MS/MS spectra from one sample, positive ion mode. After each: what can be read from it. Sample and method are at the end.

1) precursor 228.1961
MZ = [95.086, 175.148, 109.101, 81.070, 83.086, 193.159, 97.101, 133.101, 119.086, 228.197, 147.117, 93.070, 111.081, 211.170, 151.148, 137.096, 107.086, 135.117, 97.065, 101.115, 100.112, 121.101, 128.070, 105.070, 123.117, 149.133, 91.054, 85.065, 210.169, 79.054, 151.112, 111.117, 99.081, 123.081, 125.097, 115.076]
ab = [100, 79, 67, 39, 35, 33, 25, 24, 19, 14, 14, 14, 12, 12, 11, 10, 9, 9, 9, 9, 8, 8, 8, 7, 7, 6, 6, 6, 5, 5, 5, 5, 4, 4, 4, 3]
ion = ["C7H11+", "C13H19+", "C8H13+", "C6H9+", "C6H11+", "C13H21O+", "C7H13+", "C10H13+", "C9H11+", "C13H26NO2+ (precursor)", "C11H15+", "C7H9+", "C7H11O+", "C13H23O2+", "C11H19+", "", "C8H11+", "C10H15+", "C6H9O+", "", "C6H14N+", "C9H13+", "C6H10NO2+", "C8H9+", "C9H15+", "C11H17+", "C7H7+", "C5H9O+", "", "C6H7+", "C10H15O+", "C8H15+", "C6H11O+", "C8H11O+", "", ""]
Call: Composition C13H26NO2+; not identified further. Likely class: Fatty Acyls. Confidence 1.00. Retention time: 503 s.

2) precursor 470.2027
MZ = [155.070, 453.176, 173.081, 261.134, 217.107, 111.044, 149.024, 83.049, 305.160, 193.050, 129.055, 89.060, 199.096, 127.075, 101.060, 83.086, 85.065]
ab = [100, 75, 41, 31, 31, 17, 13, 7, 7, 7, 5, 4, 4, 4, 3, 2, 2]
ion = ["C8H11O3+", "C22H29O10+", "C8H13O4+", "C12H21O6+", "C10H17O5+", "C6H7O2+", "C8H5O3+", "C5H7O+", "C14H25O7+", "C10H9O4+", "C6H9O3+", "C4H9O2+", "", "", "", "", ""]
Call: C22H32NO10+; most likely C22H28O10 as [M+NH4]+. No structure assigned. Likely class: Carboxylic acids and derivatives. Confidence 0.93. Retention time: 501 s.
Chance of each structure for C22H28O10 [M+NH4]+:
O=C1CCCCC(=O)OCCOCCOC(=O)c2ccccc2C(=O)OCCOCCO1 43%
O=C1CCCCC(=O)OCCOCCOC(=O)c2cccc(c2)C(=O)OCCOCCO1 5%
O=C1CCCCC(=O)OCCOC(=O)c2ccccc2C(=O)OCCOCCOCCO1 (in silico) 4%
other 48%

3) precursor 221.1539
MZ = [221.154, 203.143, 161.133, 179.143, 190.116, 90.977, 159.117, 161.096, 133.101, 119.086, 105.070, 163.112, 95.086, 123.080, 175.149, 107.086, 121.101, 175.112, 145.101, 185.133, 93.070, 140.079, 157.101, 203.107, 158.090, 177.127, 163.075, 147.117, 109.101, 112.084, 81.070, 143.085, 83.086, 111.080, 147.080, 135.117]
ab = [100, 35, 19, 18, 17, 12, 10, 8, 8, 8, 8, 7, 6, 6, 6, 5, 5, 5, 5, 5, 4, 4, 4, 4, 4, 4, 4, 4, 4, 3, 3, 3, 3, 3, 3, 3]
ion = ["C14H21O2+ (precursor)", "C14H19O+", "C12H17+", "C12H19O+", "", "", "C12H15+", "C11H13O+", "C10H13+", "C9H11+", "C8H9+", "C11H15O+", "C7H11+", "C8H11O+", "C13H19+", "C8H11+", "C9H13+", "C12H15O+", "C11H13+", "C14H17+", "C7H9+", "", "C12H13+", "", "", "C12H17O+", "C10H11O2+", "C11H15+", "C8H13+", "", "C6H9+", "C11H11+", "C6H11+", "C7H11O+", "C10H11O+", "C10H15+"]
Call: Composition C14H21O2+; not identified further. Confidence 0.99. Retention time: 500 s.

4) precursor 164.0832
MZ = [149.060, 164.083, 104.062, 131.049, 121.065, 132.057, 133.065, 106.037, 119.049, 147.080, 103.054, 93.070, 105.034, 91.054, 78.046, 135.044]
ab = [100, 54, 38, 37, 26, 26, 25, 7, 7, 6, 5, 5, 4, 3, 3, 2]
ion = ["C9H9O2+", "C10H12O2+ (precursor)", "C8H8+•", "C9H7O+", "C8H9O+", "C9H8O+•", "C9H9O+", "", "C8H7O+", "C10H11O+", "C8H7+", "C7H9+", "", "", "", ""]
Call: Precursor ion composition C10H12O2+; no structure assigned. Retention time: 494 s.

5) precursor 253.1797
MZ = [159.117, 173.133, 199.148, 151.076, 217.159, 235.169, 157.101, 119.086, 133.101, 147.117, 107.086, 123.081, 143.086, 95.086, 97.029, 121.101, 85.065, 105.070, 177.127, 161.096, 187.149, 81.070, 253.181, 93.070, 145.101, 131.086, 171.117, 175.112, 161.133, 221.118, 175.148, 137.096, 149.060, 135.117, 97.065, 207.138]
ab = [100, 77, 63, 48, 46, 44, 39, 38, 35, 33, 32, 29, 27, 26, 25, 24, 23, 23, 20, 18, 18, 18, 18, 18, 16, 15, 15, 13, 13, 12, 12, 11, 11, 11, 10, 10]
ion = ["C12H15+", "C13H17+", "C15H19+", "C9H11O2+", "C15H21O+", "C15H23O2+", "C12H13+", "C9H11+", "C10H13+", "C11H15+", "C8H11+", "C8H11O+", "", "C7H11+", "C5H5O2+", "C9H13+", "C5H9O+", "C8H9+", "C12H17O+", "", "C14H19+", "C6H9+", "C15H25O3+ (precursor)", "C7H9+", "", "C10H11+", "C13H15+", "C12H15O+", "C12H17+", "", "C13H19+", "C9H13O+", "", "C10H15+", "C6H9O+", "C13H19O2+"]
Call: C15H25O3+; most likely C15H24O3 as [M+H]+. No structure assigned. Confidence 0.83. Retention time: 492 s.

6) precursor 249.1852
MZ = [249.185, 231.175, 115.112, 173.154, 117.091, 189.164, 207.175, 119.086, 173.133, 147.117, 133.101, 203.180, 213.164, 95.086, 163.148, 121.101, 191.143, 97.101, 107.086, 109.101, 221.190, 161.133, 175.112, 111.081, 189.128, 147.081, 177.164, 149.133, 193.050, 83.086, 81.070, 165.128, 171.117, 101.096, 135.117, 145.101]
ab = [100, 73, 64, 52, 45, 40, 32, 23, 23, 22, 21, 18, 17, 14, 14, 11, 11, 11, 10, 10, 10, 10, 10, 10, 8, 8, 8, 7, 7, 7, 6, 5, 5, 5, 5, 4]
ion = ["C16H25O2+ (precursor)", "C16H23O+", "C7H15O+", "C10H21O2+", "C6H13O2+", "C14H21+", "C14H23O+", "C9H11+", "C13H17+", "C11H15+", "C10H13+", "C15H23+", "C16H21+", "C7H11+", "C12H19+", "C9H13+", "C13H19O+", "C7H13+", "C8H11+", "C8H13+", "C15H25O+", "C12H17+", "C12H15O+", "C7H11O+", "C13H17O+", "C10H11O+", "C13H21+", "C11H17+", "", "C6H11+", "C6H9+", "C11H17O+", "C13H15+", "C6H13O+", "C10H15+", "C11H13+"]
Call: Composition C16H25O2+; not identified further. Confidence 1.00. Retention time: 497 s.

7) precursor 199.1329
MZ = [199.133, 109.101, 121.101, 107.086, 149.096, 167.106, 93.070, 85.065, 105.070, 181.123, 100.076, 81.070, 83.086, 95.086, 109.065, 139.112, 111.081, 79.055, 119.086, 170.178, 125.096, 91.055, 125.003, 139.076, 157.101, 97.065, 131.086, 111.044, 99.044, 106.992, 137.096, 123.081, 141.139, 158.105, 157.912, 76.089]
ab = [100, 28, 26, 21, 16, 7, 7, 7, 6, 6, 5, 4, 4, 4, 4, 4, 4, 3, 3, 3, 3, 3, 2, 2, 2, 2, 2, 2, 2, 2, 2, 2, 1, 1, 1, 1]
ion = ["C11H19O3+ (precursor)", "C8H13+", "C9H13+", "C8H11+", "C10H13O+", "C10H15O2+", "C7H9+", "C5H9O+", "C8H9+", "C11H17O2+", "", "C6H9+", "C6H11+", "C7H11+", "C7H9O+", "C9H15O+", "C7H11O+", "C6H7+", "C9H11+", "", "C8H13O+", "C7H7+", "", "C8H11O2+", "", "C6H9O+", "C10H11+", "C6H7O2+", "C5H7O2+", "", "C9H13O+", "C8H11O+", "", "", "", ""]
Call: Composition C11H19O3+; not identified further. Confidence 1.00. Retention time: 474 s.

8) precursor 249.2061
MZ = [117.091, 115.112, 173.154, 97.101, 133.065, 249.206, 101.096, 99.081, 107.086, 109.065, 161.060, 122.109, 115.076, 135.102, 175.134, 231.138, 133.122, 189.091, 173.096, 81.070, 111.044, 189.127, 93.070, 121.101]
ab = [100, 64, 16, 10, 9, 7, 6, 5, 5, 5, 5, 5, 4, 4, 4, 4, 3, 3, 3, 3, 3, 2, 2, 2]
ion = ["C6H13O2+", "C7H15O+", "C10H21O2+", "C7H13+", "", "C13H29O4+ (precursor)", "C6H13O+", "C6H11O+", "C8H11+", "C7H9O+", "", "", "C6H11O2+", "", "", "", "", "", "", "", "", "", "", ""]
Call: C13H29O4+; most likely C13H28O4 as [M+H]+. No structure assigned. Likely class: Organooxygen compounds. Confidence 0.98. Retention time: 488 s.

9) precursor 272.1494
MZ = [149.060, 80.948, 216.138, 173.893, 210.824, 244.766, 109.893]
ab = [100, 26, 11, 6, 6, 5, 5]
ion = ["C9H9O2+", "", "", "", "", "", ""]
Call: Composition C13H22NO5+; not identified further. This ion alone may not settle the call. Confidence 0.93. Retention time: 476 s.

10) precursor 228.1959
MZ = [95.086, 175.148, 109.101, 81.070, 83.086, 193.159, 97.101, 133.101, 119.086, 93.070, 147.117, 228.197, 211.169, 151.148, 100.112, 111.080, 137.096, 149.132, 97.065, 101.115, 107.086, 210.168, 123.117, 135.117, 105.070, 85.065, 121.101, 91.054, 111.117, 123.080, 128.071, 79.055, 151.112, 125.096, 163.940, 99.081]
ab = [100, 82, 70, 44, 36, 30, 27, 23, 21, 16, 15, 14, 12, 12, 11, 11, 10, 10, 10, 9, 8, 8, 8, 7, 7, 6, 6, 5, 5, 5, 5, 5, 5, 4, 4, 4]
ion = ["C7H11+", "C13H19+", "C8H13+", "C6H9+", "C6H11+", "C13H21O+", "C7H13+", "C10H13+", "C9H11+", "C7H9+", "C11H15+", "C13H26NO2+ (precursor)", "C13H23O2+", "C11H19+", "C6H14N+", "C7H11O+", "", "C11H17+", "C6H9O+", "", "C8H11+", "", "C9H15+", "C10H15+", "C8H9+", "C5H9O+", "C9H13+", "C7H7+", "C8H15+", "C8H11O+", "C6H10NO2+", "C6H7+", "C10H15O+", "C8H13O+", "", ""]
Call: Composition C13H26NO2+; not identified further. Confidence 1.00. Retention time: 492 s.

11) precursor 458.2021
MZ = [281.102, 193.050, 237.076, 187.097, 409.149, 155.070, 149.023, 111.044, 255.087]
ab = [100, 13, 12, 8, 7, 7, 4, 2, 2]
ion = ["C14H17O6+", "C10H9O4+", "C12H13O5+", "C9H15O4+", "C20H25O9+", "C8H11O3+", "C8H5O3+", "", ""]
Call: C21H32NO10+; most likely C21H28O10 as [M+NH4]+. No structure assigned. Confidence 0.97. Retention time: 490 s.

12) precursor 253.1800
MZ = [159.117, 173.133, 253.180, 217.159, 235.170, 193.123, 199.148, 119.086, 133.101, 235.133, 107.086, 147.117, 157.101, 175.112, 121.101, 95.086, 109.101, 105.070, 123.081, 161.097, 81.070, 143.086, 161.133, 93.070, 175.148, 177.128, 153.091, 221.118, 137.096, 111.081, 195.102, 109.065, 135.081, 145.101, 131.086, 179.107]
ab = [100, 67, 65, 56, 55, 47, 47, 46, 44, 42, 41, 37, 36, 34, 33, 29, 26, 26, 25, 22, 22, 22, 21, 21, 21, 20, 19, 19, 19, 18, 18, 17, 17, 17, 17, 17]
ion = ["C12H15+", "C13H17+", "C15H25O3+ (precursor)", "C15H21O+", "C15H23O2+", "C12H17O2+", "C15H19+", "C9H11+", "C10H13+", "", "C8H11+", "C11H15+", "C12H13+", "C12H15O+", "C9H13+", "C7H11+", "C8H13+", "C8H9+", "C8H11O+", "", "C6H9+", "", "C12H17+", "C7H9+", "C13H19+", "C12H17O+", "C9H13O2+", "", "C9H13O+", "C7H11O+", "C11H15O3+", "C7H9O+", "C9H11O+", "", "C10H11+", "C11H15O2+"]
Call: Composition C15H25O3+; not identified further. Possibly formed in the source. Confidence 1.00. Retention time: 470 s.

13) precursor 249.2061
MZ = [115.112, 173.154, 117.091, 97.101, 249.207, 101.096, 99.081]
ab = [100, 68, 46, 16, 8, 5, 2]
ion = ["C7H15O+", "C10H21O2+", "C6H13O2+", "C7H13+", "C13H29O4+ (precursor)", "C6H13O+", ""]
Call: Composition C13H29O4+; not identified further. Likely class: Organooxygen compounds. Confidence 1.00. Retention time: 494 s.

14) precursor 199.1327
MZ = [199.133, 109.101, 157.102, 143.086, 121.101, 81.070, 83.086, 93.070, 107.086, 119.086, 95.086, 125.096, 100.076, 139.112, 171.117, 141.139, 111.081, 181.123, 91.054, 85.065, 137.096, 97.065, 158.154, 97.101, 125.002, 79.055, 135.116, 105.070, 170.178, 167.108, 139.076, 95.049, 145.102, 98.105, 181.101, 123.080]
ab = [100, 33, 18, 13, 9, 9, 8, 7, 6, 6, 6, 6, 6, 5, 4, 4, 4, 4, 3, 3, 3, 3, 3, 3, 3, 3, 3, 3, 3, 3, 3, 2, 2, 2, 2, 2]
ion = ["C11H19O3+ (precursor)", "C8H13+", "", "", "C9H13+", "C6H9+", "C6H11+", "C7H9+", "C8H11+", "C9H11+", "C7H11+", "C8H13O+", "", "C9H15O+", "", "", "C7H11O+", "C11H17O2+", "C7H7+", "C5H9O+", "C9H13O+", "C6H9O+", "", "C7H13+", "", "C6H7+", "C10H15+", "C8H9+", "", "C10H15O2+", "C8H11O2+", "C6H7O+", "C11H13+", "", "", "C8H11O+"]
Call: Composition C11H19O3+; not identified further. Confidence 1.00. Retention time: 487 s.

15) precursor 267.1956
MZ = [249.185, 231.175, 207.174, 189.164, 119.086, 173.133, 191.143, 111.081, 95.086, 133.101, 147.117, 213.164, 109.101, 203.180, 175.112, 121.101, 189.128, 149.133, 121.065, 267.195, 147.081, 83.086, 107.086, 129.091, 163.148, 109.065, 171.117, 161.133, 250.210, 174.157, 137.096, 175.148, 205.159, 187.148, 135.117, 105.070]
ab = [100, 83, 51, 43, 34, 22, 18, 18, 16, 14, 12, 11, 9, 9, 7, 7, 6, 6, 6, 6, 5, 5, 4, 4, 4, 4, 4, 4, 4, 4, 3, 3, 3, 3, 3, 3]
ion = ["C16H25O2+", "C16H23O+", "C14H23O+", "C14H21+", "C9H11+", "C13H17+", "C13H19O+", "C7H11O+", "C7H11+", "C10H13+", "C11H15+", "C16H21+", "C8H13+", "C15H23+", "", "C9H13+", "C13H17O+", "C11H17+", "C8H9O+", "C16H27O3+ (precursor)", "", "C6H11+", "C8H11+", "C7H13O2+", "C12H19+", "C7H9O+", "", "", "", "", "", "", "", "", "", ""]
Call: Composition C16H27O3+; not identified further. Confidence 1.00. Retention time: 496 s.

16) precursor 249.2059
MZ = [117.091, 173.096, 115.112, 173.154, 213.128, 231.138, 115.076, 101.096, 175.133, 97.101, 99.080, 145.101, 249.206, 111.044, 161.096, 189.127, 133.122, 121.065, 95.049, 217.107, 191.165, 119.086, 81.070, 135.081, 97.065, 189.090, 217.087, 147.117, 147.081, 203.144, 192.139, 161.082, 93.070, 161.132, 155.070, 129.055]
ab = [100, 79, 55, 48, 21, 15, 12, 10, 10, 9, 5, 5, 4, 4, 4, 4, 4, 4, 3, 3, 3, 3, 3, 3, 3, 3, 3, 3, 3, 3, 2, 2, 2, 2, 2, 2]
ion = ["C6H13O2+", "", "C7H15O+", "C10H21O2+", "", "", "C6H11O2+", "C6H13O+", "C9H19O3+", "C7H13+", "C6H11O+", "", "C13H29O4+ (precursor)", "", "", "", "", "", "", "", "", "", "", "", "", "", "", "", "", "", "", "", "", "", "", ""]
Call: C13H29O4+; most likely C13H28O4 as [M+H]+. No structure assigned. Likely class: Organooxygen compounds. Confidence 0.93. Retention time: 481 s.

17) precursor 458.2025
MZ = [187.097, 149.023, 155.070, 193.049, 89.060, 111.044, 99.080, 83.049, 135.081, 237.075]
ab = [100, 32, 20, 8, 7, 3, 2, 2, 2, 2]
ion = ["C9H15O4+", "C8H5O3+", "C8H11O3+", "C10H9O4+", "C4H9O2+", "", "", "", "", ""]
Call: C21H32NO10+; most likely C21H28O10 as [M+NH4]+. No structure assigned. Likely class: Carboxylic acids and derivatives. Confidence 0.97. Retention time: 472 s.

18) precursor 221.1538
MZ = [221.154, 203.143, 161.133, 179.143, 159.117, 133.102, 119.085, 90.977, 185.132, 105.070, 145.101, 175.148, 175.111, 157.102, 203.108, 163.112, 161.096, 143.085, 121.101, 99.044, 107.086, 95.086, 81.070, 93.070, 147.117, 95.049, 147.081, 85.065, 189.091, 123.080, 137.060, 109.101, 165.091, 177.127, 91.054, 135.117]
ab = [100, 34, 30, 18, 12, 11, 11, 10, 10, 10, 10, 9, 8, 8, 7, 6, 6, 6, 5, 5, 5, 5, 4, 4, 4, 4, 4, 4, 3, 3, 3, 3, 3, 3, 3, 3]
ion = ["C14H21O2+ (precursor)", "C14H19O+", "C12H17+", "C12H19O+", "C12H15+", "C10H13+", "C9H11+", "", "C14H17+", "C8H9+", "C11H13+", "C13H19+", "C12H15O+", "C12H13+", "", "C11H15O+", "C11H13O+", "C11H11+", "C9H13+", "C5H7O2+", "C8H11+", "C7H11+", "C6H9+", "C7H9+", "C11H15+", "C6H7O+", "C10H11O+", "C5H9O+", "", "C8H11O+", "C8H9O2+", "C8H13+", "C10H13O2+", "C12H17O+", "C7H7+", "C10H15+"]
Call: Composition C14H21O2+; not identified further. Confidence 0.99. Retention time: 486 s.

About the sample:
Source given for the study: environmental samples
MS platform: Q Exactive
Sample: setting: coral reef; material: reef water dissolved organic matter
Study: Moorea2021 Diel PearlJam Recharge
Keywords: Coral reefs, DOM
